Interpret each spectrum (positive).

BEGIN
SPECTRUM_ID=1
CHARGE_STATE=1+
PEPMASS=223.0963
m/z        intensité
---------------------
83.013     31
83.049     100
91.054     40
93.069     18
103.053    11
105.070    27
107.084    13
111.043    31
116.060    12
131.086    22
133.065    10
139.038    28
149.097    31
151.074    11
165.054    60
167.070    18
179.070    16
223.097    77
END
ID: C12H15O4+; most likely C12H14O4 as [M+H]+. No structure assigned. Confidence 0.86. Elutes at 178 s.
Peak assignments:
83.013: C4H3O2+ (C8H12O2 lost)
83.049: C5H7O+ (C7H8O3 lost)
91.054: C7H7+ (C5H8O4 lost)
93.069: C7H9+ (C5H6O4 lost)
105.070: C8H9+ (C4H6O4 lost)
107.084: C8H11+ (C4H4O4 lost)
111.043: C6H7O2+ (C6H8O2 lost)
131.086: C10H11+ (C2H4O4 lost)
133.065: C9H9O+ (C3H6O3 lost)
139.038: C7H7O3+ (C5H8O lost)
149.097: C10H13O+ (C2H2O3 lost)
151.074: C9H11O2+ (C3H4O2 lost)
165.054: C9H9O3+ (C3H6O lost)
167.070: C9H11O3+ (C3H4O lost)
179.070: C10H11O3+ (C2H4O lost)
223.097: C12H15O4+ precursor
Candidates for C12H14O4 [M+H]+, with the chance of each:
0.13 Cc1c(C=CC2OC2C)oc(=O)c(C)c1O (in silico)
0.87 none of these

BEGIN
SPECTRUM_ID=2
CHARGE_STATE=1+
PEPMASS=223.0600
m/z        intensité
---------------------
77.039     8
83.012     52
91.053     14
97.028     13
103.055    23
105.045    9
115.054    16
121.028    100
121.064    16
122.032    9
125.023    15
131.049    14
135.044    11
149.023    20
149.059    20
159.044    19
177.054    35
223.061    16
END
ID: C11H11O5+; most likely C11H10O5 as [M+H]+. No structure assigned. Confidence 0.99. Elutes at 174 s.
Peak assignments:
77.039: C6H5+ (C5H6O5 lost)
83.012: C4H3O2+ (C7H8O3 lost)
91.053: C7H7+ (C4H4O5 lost)
97.028: C5H5O2+ (C6H6O3 lost)
103.055: C8H7+ (C3H4O5 lost)
115.054: C9H7+ (C2H4O5 lost)
121.028: C7H5O2+ (C4H6O3 lost)
121.064: C8H9O+ (C3H2O4 lost)
125.023: C6H5O3+ (C5H6O2 lost)
131.049: C9H7O+ (C2H4O4 lost)
135.044: C8H7O2+ (C3H4O3 lost)
149.023: C8H5O3+ (C3H6O2 lost)
149.059: C9H9O2+ (C2H2O3 lost)
159.044: C10H7O2+ (CH2O2 + H2O lost)
177.054: C10H9O3+ (CH2O2 lost)
223.061: C11H11O5+ precursor

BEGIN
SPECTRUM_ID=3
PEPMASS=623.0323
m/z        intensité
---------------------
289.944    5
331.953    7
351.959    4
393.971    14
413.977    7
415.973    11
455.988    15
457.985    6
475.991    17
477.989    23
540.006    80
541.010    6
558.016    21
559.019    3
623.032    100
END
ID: Unassigned. Elutes at 172 s.

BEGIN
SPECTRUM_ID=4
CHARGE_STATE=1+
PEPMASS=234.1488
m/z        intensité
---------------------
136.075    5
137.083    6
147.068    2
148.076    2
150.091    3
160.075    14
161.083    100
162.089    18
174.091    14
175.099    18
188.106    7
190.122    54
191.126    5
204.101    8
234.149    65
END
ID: Composition C14H20NO2+; not identified further. Confidence 0.99. Elutes at 174 s.
Peak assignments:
136.075: C8H10NO+ (C6H10O lost)
160.075: C10H10NO+ (C4H10O lost)
161.083: C10H11NO+•
174.091: C11H12NO+ (C3H8O lost)
175.099: C11H13NO+•
188.106: C12H14NO+ (C2H6O lost)
190.122: C12H16NO+ (C2H4O lost)
204.101: C12H14NO2+ (C2H6 lost)
234.149: C14H20NO2+ precursor

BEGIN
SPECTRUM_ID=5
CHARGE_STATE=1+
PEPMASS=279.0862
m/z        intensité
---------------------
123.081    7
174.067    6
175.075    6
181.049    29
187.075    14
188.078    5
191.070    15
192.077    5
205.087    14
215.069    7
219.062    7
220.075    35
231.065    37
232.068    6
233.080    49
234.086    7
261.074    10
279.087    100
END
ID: C14H15O6+; most likely C14H14O6 as [M+H]+. No structure assigned. Confidence 0.98. Elutes at 180 s.
Peak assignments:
174.067: C11H10O2+•
175.075: C11H11O2+ (C3H4O4 lost)
181.049: C9H9O4+ (C5H6O2 lost)
187.075: C12H11O2+ (C2H4O4 lost)
191.070: C11H11O3+ (C3H4O3 lost)
205.087: C12H13O3+ (C2H2O3 lost)
215.069: C13H11O3+ (CH2O2 + H2O lost)
231.065: C13H11O4+ (CH4O2 lost)
233.080: C13H13O4+ (CH2O2 lost)
261.074: C14H13O5+ (H2O lost)
279.087: C14H15O6+ precursor

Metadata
Sample origin: Paraphoma fimeti
Instrument: impact HD
Preparation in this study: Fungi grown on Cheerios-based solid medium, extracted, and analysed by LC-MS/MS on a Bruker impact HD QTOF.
Medium: Cheerios-based medium
Material: fungal culture extract
Title: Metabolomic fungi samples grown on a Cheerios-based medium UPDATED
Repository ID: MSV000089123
